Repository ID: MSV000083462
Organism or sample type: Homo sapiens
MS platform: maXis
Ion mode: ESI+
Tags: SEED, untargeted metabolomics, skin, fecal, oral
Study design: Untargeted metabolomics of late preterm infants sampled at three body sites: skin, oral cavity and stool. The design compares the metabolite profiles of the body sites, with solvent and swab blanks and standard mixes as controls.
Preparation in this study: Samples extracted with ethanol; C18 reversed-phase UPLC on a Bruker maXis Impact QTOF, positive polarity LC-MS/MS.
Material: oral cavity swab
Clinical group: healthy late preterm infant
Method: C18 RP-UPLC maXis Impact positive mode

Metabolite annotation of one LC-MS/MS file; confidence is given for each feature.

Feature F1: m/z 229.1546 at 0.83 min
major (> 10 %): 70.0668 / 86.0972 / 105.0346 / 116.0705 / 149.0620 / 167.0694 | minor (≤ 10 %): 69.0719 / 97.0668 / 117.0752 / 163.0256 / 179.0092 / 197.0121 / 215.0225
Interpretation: C11H21N2O3+; most likely C11H20N2O3 as [M+H]+. No structure assigned. Likely class: Carboxylic acids and derivatives.
Annotated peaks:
- 69.0719 C5H9+
- 70.0668 C4H8N+
- 86.0972 C5H12N+
- 97.0668 C6H9O+
- 105.0346 C7H5O+
- 116.0705 C5H10NO2+
Ranked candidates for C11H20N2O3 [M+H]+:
- 31% H-Ile-Pro-OH, CCC(C)C(N)C(=O)N1CCCC1C(=O)O
- 10% Leucylproline, CC(C)CC(N)C(=O)N1CCCC1C(=O)O
- 59% something else

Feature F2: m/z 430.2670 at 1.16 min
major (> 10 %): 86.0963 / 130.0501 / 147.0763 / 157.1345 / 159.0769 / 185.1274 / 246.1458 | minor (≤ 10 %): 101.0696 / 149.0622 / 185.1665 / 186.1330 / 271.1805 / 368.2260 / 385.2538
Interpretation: C19H36N5O6+; most likely C19H35N5O6 as [M+H]+. No structure assigned. Likely class: Polypeptides.
Annotated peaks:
- 86.0963 C5H12N+
- 130.0501 C5H8NO3+
- 147.0763 C5H11N2O3+
- 149.0622 C9H9O2+
- 157.1345 C8H17N2O+
- 159.0769 C6H11N2O3+
- 185.1665 C10H21N2O+
- 246.1458 C10H20N3O4+
Ranked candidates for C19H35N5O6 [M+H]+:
- 6% CCC(C)C(NC(=O)C(C)N)C(=O)NC(C(=O)NC(CCC(N)=O)C(=O)O)C(C)C (in silico)
- 4% CC(C)CC(NC(=O)C(C)N)C(=O)NC(C(=O)NC(CCC(N)=O)C(=O)O)C(C)C (in silico)
- 90% something else

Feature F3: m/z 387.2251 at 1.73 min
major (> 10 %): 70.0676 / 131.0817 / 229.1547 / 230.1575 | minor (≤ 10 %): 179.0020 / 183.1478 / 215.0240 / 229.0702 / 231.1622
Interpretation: C17H31N4O6+; most likely C17H30N4O6 as [M+H]+. No structure assigned. Likely class: Polypeptides.
Annotated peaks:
- 131.0817 C5H11N2O2+
- 183.1478 C10H19N2O+
- 229.0702 C10H13O6+
- 229.1547 C11H21N2O3+
Ranked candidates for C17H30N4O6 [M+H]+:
- 5% CC(C)CC(NC(=O)C1CCCN1C(=O)C(C)NC(=O)C(N)CO)C(=O)O (in silico)
- 5% CCC(C)C(NC(=O)C1CCCN1C(=O)C(C)NC(=O)C(N)CO)C(=O)O (in silico)
- 90% something else

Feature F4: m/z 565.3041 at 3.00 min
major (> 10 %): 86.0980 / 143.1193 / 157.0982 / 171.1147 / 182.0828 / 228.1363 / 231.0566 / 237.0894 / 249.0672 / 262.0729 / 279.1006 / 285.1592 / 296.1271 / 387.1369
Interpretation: C26H41N6O8+; most likely C26H40N6O8 as [M+H]+. No structure assigned. Likely class: Polypeptides.
Annotated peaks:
- 86.0980 C5H12N+
- 143.1193 C7H15N2O+
- 157.0982 C7H13N2O2+
- 171.1147 C8H15N2O2+
- 182.0828 C9H12NO3+
- 228.1363 C10H18N3O3+
- 249.0672 C15H9N2O2+
Ranked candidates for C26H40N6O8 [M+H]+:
- 13% CC(C)CC(NC(=O)CNC(=O)C(N)C(C)C)C(=O)NC(CC(N)=O)C(=O)NC(Cc1ccc(O)cc1)C(=O)O (in silico)
- 87% something else

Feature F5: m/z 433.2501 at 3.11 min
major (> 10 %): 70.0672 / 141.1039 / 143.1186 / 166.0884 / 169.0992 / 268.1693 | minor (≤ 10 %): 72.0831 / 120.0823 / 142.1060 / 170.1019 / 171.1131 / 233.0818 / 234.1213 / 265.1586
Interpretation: C22H33N4O5+; most likely C22H32N4O5 as [M+H]+. No structure assigned. Likely class: Polypeptides.
Annotated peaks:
- 70.0672 C4H8N+
- 120.0823 C8H10N+
- 141.1039 C7H13N2O+
- 143.1186 C7H15N2O+
- 166.0884 C9H12NO2+
- 169.0992 C8H13N2O2+
- 171.1131 C8H15N2O2+
Ranked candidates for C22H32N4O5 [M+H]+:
- 22% CC(NC(=O)C1CCCN1)C(=O)NC(C(=O)NC(Cc1ccccc1)C(=O)O)C(C)C (in silico)
- 78% something else

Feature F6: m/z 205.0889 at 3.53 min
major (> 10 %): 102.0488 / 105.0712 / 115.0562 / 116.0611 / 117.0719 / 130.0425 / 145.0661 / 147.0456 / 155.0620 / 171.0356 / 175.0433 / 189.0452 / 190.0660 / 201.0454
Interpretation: The ion is C12H13O3+.
Annotated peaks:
- 105.0712 C8H9+
- 115.0562 C9H7+ (C3H6O3 lost)
- 117.0719 C9H9+ (C3H4O3 lost)
- 145.0661 C10H9O+ (C2H4O2 lost)
- 147.0456 C9H7O2+ (C3H6O lost)

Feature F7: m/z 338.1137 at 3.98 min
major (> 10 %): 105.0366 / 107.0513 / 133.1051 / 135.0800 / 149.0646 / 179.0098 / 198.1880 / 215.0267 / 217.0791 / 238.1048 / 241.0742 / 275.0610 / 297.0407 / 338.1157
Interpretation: Precursor ion composition C16H18F2N3OS+; no structure assigned.
Annotated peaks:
- 105.0366 C4H9OS+
- 135.0800 C9H11O+
- 215.0267 C11H7N2OS+
- 338.1157 C16H18F2N3OS+ (precursor)

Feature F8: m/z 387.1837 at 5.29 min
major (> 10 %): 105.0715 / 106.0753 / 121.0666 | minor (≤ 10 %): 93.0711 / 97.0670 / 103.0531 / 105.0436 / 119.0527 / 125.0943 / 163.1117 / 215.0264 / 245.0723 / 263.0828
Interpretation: C22H27O6+; most likely C22H26O6 as [M+H]+. No structure assigned.
Annotated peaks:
- 93.0711 C7H9+
- 105.0715 C8H9+
- 121.0666 C8H9O+
Ranked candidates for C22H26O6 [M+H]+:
- 51% Cc1ccc(C2OC3COC(c4ccc(C)cc4)OC3C(C(O)CO)O2)cc1
- 5% Cc1ccc(C2OCC(C3OC(c4ccc(C)cc4)OC3C(O)CO)O2)cc1
- 4% Cc1ccc(C2OCC(C(O)C(O)C3COC(c4ccc(C)cc4)O3)O2)cc1
- 40% something else

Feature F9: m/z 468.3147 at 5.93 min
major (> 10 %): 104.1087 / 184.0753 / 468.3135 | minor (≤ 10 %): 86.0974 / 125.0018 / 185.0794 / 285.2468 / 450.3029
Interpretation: The ion is C22H47NO7P+. Likely class: Glycerophospholipids.
Annotated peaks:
- 86.0974 C5H12N+
- 104.1087 C5H14NO+
- 125.0018 C2H6O4P+
- 468.3135 C22H47NO7P+ (precursor)
